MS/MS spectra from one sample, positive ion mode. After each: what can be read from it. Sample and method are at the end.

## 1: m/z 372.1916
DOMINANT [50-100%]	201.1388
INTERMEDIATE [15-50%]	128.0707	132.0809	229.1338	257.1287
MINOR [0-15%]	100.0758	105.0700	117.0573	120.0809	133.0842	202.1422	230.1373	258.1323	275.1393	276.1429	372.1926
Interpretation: C20H26N3O4+; most likely C20H25N3O4 as [M+H]+. No structure assigned. Likely class: Carboxylic acids and derivatives. Observed at 166 s.
Peak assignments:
- m/z 372.1926 C20H26N3O4+ precursor
- m/z 275.1393 C15H19N2O3+ loss of C5H7NO
- m/z 257.1287 C15H17N2O2+
- m/z 229.1338 C14H17N2O+
- m/z 201.1388 C13H17N2+
- m/z 132.0809 C9H10N+
- m/z 128.0707 C6H10NO2+

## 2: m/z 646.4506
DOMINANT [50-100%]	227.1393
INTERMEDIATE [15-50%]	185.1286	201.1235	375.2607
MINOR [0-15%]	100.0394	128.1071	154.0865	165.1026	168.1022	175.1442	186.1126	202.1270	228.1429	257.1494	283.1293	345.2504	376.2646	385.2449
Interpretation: Not annotated. Observed at 179 s.

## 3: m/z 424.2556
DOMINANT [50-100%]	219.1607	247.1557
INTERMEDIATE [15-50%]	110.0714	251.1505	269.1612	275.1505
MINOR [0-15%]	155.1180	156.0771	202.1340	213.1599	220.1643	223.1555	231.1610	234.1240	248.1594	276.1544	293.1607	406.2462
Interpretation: C20H34N5O5+; most likely C20H33N5O5 as [M+H]+. No structure assigned. Likely class: Polypeptides. Observed at 180 s.
Peak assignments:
- m/z 406.2462 C20H32N5O4+ loss of H2O
- m/z 293.1607 C14H21N4O3+
- m/z 275.1505 C14H19N4O2+
- m/z 269.1612 C12H21N4O3+
- m/z 251.1505 C12H19N4O2+
- m/z 247.1557 C13H19N4O+
- m/z 234.1240 C12H16N3O2+
- m/z 231.1610 C13H19N4+
- m/z 223.1555 C11H19N4O+
- m/z 219.1607 C12H19N4+
- m/z 213.1599 C11H21N2O2+
- m/z 202.1340 C12H16N3+
- m/z 156.0771 C6H10N3O2+
- m/z 155.1180 C8H15N2O+
- m/z 110.0714 C5H8N3+

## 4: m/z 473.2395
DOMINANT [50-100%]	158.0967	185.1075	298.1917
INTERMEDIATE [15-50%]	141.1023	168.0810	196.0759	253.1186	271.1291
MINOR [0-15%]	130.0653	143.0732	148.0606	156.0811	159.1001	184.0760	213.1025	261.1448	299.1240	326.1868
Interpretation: C24H33N4O6+; most likely C24H32N4O6 as [M+H]+. No structure assigned. Observed at 181 s.
Peak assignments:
- m/z 326.1868 C19H24N3O2+
- m/z 299.1240 C13H19N2O6+
- m/z 298.1917 C18H24N3O+
- m/z 271.1291 C12H19N2O5+
- m/z 261.1448 C11H21N2O5+
- m/z 253.1186 C12H17N2O4+
- m/z 213.1025 C13H13N2O+
- m/z 196.0759 C13H10NO+
- m/z 185.1075 C12H13N2+
- m/z 184.0760 C12H10NO+
- m/z 168.0810 C12H10N+
- m/z 158.0967 C11H12N+
- m/z 156.0811 C11H10N+
- m/z 148.0606 C5H10NO4+
- m/z 141.1023 C7H13N2O+
- m/z 130.0653 C9H8N+

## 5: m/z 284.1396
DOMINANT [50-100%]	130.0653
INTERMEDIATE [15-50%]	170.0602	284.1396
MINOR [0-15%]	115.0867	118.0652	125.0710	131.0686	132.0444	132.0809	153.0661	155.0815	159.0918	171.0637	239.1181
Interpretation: C16H17N3O2, seen as [M+H]+. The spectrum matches cyclo(L-Trp-L-Pro), c1cccc2[nH]cc(CC3NC(=O)C4CCCN4C3=O)c12 (MSI level 2). Belongs to Organic acids and derivatives / Carboxylic acids and derivatives. Observed at 183 s.
Peak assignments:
- m/z 284.1396 C16H18N3O2+ precursor
- m/z 239.1181 C15H15N2O+ loss of CH3NO
- m/z 170.0602 C11H8NO+
- m/z 159.0918 C10H11N2+ tryptophan immonium
- m/z 155.0815 C7H11N2O2+
- m/z 153.0661 C7H9N2O2+
- m/z 132.0809 C9H10N+
- m/z 130.0653 C9H8N+ indolylmethyl (quinolinium)
- m/z 125.0710 C6H9N2O+
- m/z 118.0652 C8H8N+
- m/z 115.0867 C5H11N2O+

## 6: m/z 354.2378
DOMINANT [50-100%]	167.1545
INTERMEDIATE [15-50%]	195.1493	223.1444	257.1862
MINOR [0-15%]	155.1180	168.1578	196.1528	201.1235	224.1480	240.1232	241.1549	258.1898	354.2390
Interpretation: C18H32N3O4+; most likely C18H31N3O4 as [M+H]+. No structure assigned. Likely class: Carboxylic acids and derivatives. Observed at 184 s.
Peak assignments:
- m/z 354.2390 C18H32N3O4+ precursor
- m/z 257.1862 C13H25N2O3+ loss of C5H7NO
- m/z 223.1444 C12H19N2O2+
- m/z 201.1235 C9H17N2O3+
- m/z 195.1493 C11H19N2O+
- m/z 167.1545 C10H19N2+

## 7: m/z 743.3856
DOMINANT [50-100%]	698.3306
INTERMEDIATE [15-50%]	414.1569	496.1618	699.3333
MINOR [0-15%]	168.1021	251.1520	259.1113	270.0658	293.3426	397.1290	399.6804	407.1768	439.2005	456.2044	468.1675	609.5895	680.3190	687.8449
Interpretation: Not annotated. Observed at 186 s.

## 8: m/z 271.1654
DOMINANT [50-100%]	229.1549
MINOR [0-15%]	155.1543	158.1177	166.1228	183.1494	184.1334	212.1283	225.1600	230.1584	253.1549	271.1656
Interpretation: C13H23N2O4+; most likely C13H22N2O4 as [M+H]+. No structure assigned. Likely class: Carboxylic acids and derivatives. Observed at 189 s.
Peak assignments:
- m/z 271.1656 C13H23N2O4+ precursor
- m/z 253.1549 C13H21N2O3+ loss of H2O
- m/z 229.1549 C11H21N2O3+ loss of C2H2O
- m/z 184.1334 C10H18NO2+ loss of C3H5NO2
- m/z 183.1494 C10H19N2O+ loss of C3H4O3
- m/z 158.1177 C8H16NO2+

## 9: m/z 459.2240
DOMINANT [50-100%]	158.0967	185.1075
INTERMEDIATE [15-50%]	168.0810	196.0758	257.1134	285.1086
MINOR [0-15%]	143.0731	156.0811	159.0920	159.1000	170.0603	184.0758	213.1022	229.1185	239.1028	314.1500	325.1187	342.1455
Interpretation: C23H31N4O6+; most likely C23H30N4O6 as [M+H]+. No structure assigned. Likely class: Carboxylic acids and derivatives. Observed at 196 s.
Peak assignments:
- m/z 342.1455 C18H20N3O4+
- m/z 325.1187 C18H17N2O4+
- m/z 314.1500 C17H20N3O3+
- m/z 285.1086 C12H17N2O6+
- m/z 257.1134 C11H17N2O5+
- m/z 239.1028 C11H15N2O4+
- m/z 229.1185 C10H17N2O4+
- m/z 213.1022 C13H13N2O+
- m/z 196.0758 C13H10NO+
- m/z 185.1075 C12H13N2+
- m/z 184.0758 C12H10NO+
- m/z 170.0603 C11H8NO+
- m/z 168.0810 C12H10N+
- m/z 159.0920 C10H11N2+
- m/z 158.0967 C11H12N+
- m/z 156.0811 C11H10N+

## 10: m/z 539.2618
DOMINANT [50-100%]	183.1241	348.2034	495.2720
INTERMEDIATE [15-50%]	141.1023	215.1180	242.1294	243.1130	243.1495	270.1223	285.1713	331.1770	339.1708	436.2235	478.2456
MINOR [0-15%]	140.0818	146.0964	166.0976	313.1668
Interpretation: C27H35N6O6+; most likely C27H34N6O6 as [M+H]+. No structure assigned. Likely class: Carboxylic acids and derivatives. Observed at 212 s.
Peak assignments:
- m/z 495.2720 C26H35N6O4+ loss of CO2
- m/z 478.2456 C26H32N5O4+ loss of CH3NO2
- m/z 436.2235 C25H30N3O4+
- m/z 348.2034 C17H26N5O3+
- m/z 339.1708 C20H23N2O3+
- m/z 331.1770 C17H23N4O3+
- m/z 313.1668 C17H21N4O2+
- m/z 285.1713 C16H21N4O+
- m/z 243.1495 C15H19N2O+
- m/z 243.1130 C14H15N2O2+
- m/z 242.1294 C14H16N3O+
- m/z 215.1180 C13H15N2O+
- m/z 183.1241 C8H15N4O+
- m/z 166.0976 C8H12N3O+
- m/z 146.0964 C10H12N+
- m/z 141.1023 C7H13N2O+
- m/z 140.0818 C6H10N3O+

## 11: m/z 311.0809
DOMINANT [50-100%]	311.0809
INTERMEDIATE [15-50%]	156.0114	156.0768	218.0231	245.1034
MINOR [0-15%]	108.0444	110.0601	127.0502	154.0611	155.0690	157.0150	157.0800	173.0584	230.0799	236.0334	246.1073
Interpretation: Putatively Sulfadimethoxine (C12H14N4O4S, [M+H]+): COc1cc(NS(=O)(=O)c2ccc(N)cc2)nc(OC)n1. Belongs to Benzenoids > Benzene and substituted derivatives. Observed at 230 s.
Peak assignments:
- m/z 311.0809 C12H15N4O4S+ precursor
- m/z 245.1034 C12H13N4O2+ loss of H2O2S
- m/z 218.0231 C6H8N3O4S+ loss of C6H7N
- m/z 156.0768 C6H10N3O2+
- m/z 156.0114 C6H6NO2S+
- m/z 108.0444 C6H6NO+

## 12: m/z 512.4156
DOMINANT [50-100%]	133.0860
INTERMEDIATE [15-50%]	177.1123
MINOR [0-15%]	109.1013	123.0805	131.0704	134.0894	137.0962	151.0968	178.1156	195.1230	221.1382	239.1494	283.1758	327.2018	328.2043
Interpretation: C26H58NO8+; most likely C26H54O8 as [M+NH4]+. No structure assigned. Likely class: Organooxygen compounds. Observed at 468 s.
Peak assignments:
- m/z 327.2018 C14H31O8+
- m/z 283.1758 C12H27O7+
- m/z 177.1123 C8H17O4+
- m/z 133.0860 C6H13O3+
Structure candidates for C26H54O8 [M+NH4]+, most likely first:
- Dodecylheptaglycol, CCCCCCCCCCCCOCCOCCOCCOCCOCCOCCOCCO: 38%
- CCCCCCCCCCC(C)OCCOCCOCCOCCOCCOCCOCCO (in silico): 4%
- CCCCCCCC(CCCC)OCCOCCOCCOCCOCCOCCOCCO: 4%
- something else: 54%

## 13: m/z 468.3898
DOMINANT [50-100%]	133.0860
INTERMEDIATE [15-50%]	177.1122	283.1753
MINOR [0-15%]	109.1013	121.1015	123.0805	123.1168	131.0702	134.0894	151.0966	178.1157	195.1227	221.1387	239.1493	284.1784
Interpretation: C24H54NO7+; most likely C24H50O7 as [M+NH4]+. No structure assigned. Likely class: Organooxygen compounds. Observed at 469 s.
Peak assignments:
- m/z 283.1753 C12H27O7+
- m/z 239.1493 C10H23O6+
- m/z 195.1227 C8H19O5+
Structure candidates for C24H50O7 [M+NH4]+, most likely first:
- Hexaethylene glycol monododecyl ether, CCCCCCCCCCCCOCCOCCOCCOCCOCCOCCO: 30%
- CCCCCCCCCCC(C)OCCOCCOCCOCCOCCOCCO (in silico): 7%
- CC(C)CC(C)CC(CC(C)C)OCCOCCOCCOCCOCCOCCO: 7%
- something else: 56%

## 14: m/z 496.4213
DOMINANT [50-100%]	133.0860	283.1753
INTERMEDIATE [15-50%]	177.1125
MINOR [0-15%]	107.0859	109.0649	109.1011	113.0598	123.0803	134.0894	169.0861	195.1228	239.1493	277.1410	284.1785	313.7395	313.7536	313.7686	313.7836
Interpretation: C26H58NO7+; most likely C26H54O7 as [M+NH4]+. No structure assigned. Likely class: Organooxygen compounds. Observed at 469 s.
Peak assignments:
- m/z 283.1753 C12H27O7+
- m/z 239.1493 C10H23O6+
- m/z 195.1228 C8H19O5+
- m/z 169.0861 C9H13O3+
- m/z 123.0803 C8H11O+
- m/z 109.0649 C7H9O+
- m/z 107.0859 C8H11+
Structure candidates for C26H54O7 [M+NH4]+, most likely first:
- 3,6,9,12,15,18-Hexaoxadotriacontan-1-ol, CCCCCCCCCCCCCCOCCOCCOCCOCCOCCOCCO: 43%
- CCCCCCCCCCCCC(C)OCCOCCOCCOCCOCCOCCO (in silico): 7%
- something else: 50%

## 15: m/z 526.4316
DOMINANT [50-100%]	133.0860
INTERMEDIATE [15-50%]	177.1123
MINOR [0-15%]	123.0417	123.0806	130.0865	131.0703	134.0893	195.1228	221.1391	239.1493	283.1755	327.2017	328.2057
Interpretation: C27H60NO8+; most likely C27H56O8 as [M+NH4]+. No structure assigned. Likely class: Organooxygen compounds. Observed at 482 s.
Peak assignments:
- m/z 327.2017 C14H31O8+
- m/z 283.1755 C12H27O7+
Structure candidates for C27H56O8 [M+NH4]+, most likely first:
- CCCCCCCCCCCCCOCCOCCOCCOCCOCCOCCOCCO: 17%
- CCCCCCCCCCCC(C)OCCOCCOCCOCCOCCOCCOCCO (in silico): 9%
- something else: 74%

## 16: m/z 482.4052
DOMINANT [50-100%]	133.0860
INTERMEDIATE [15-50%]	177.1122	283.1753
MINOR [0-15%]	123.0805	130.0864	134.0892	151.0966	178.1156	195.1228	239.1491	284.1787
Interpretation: C25H56NO7+; most likely C25H52O7 as [M+NH4]+. No structure assigned. Likely class: Organooxygen compounds. Observed at 483 s.
Peak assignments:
- m/z 283.1753 C12H27O7+
- m/z 239.1491 C10H23O6+
- m/z 195.1228 C8H19O5+
Structure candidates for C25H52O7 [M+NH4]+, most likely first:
- CCCCCCCCCCCCCOCCOCCOCCOCCOCCOCCO: 24%
- CCCCCCCCCCCC(C)OCCOCCOCCOCCOCCOCCO (in silico): 8%
- something else: 68%

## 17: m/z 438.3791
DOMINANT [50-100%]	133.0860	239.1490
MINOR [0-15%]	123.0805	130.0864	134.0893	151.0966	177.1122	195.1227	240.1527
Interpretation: C23H52NO6+; most likely C23H48O6 as [M+NH4]+. No structure assigned. Likely class: Organooxygen compounds. Observed at 484 s.
Peak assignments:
- m/z 239.1490 C10H23O6+
- m/z 195.1227 C8H19O5+
- m/z 151.0966 C6H15O4+
Structure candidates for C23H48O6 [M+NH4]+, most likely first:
- 2-[2-[2-[2-(2-tridecoxyethoxy)ethoxy]ethoxy]ethoxy]ethanol, CCCCCCCCCCCCCOCCOCCOCCOCCOCCO: 13%
- CCCCCCCCCCCC(C)OCCOCCOCCOCCOCCO (in silico): 12%
- something else: 75%

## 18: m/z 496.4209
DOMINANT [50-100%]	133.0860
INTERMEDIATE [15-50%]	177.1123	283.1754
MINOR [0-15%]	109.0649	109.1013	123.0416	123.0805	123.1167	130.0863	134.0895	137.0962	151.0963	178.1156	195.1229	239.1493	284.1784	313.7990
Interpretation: C26H58NO7+; most likely C26H54O7 as [M+NH4]+. No structure assigned. Likely class: Organooxygen compounds. Observed at 496 s.
Peak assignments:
- m/z 283.1754 C12H27O7+
- m/z 239.1493 C10H23O6+
- m/z 195.1229 C8H19O5+
- m/z 123.0805 C8H11O+
Structure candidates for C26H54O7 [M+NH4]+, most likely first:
- 3,6,9,12,15,18-Hexaoxadotriacontan-1-ol, CCCCCCCCCCCCCCOCCOCCOCCOCCOCCOCCO: 43%
- CCCCCCCCCCCCC(C)OCCOCCOCCOCCOCCOCCO (in silico): 7%
- something else: 50%

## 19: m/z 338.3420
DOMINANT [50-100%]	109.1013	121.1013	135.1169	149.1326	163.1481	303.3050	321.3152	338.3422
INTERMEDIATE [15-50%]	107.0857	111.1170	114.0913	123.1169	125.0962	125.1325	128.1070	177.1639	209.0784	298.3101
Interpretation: Tentative: FA 22:1 amide (C22H43NO, [M+H]+). Belongs to fatty acid amide. Observed at 509 s.
Peak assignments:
- m/z 338.3422 C22H44NO+ precursor
- m/z 321.3152 C22H41O+ loss of NH3
- m/z 303.3050 C22H39+ loss of H2O + NH3
- m/z 177.1639 C13H21+
- m/z 163.1481 C12H19+
- m/z 149.1326 C11H17+
- m/z 135.1169 C10H15+
- m/z 128.1070 C7H14NO+
- m/z 125.0962 C8H13O+
- m/z 123.1169 C9H15+
- m/z 121.1013 C9H13+
- m/z 114.0913 C6H12NO+
- m/z 111.1170 C8H15+
- m/z 109.1013 C8H13+
- m/z 107.0857 C8H11+

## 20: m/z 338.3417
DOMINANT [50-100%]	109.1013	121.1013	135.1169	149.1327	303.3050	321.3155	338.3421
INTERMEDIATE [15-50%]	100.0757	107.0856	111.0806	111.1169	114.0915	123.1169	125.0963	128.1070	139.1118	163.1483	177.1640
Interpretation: Level 3: C22H43NO | [M+H]+ | FA 22:1 amide or isomer. The chain is known only by its carbons and double bonds. Class: fatty acid amide. Observed at 538 s.
Peak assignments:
- m/z 338.3421 C22H44NO+ precursor
- m/z 321.3155 C22H41O+ loss of NH3
- m/z 303.3050 C22H39+ loss of H2O + NH3
- m/z 177.1640 C13H21+
- m/z 163.1483 C12H19+
- m/z 149.1327 C11H17+
- m/z 139.1118 C9H15O+
- m/z 135.1169 C10H15+
- m/z 128.1070 C7H14NO+
- m/z 123.1169 C9H15+
- m/z 121.1013 C9H13+
- m/z 114.0915 C6H12NO+
- m/z 111.1169 C8H15+
- m/z 109.1013 C8H13+

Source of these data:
Sample origin: Mucilaginibacter sp. YR332
MS platform: Q Exactive
Sample: method: C18 reverse phase, positive mode, Q Exactive; material: culture supernatant; medium: R2A; strain: Mucilaginibacter sp. YR332; extract: methanol-water (1:1)
Title: Populus trees 153 microbial isolates
Tags: Populus tree, Plant-microbiome
Accession: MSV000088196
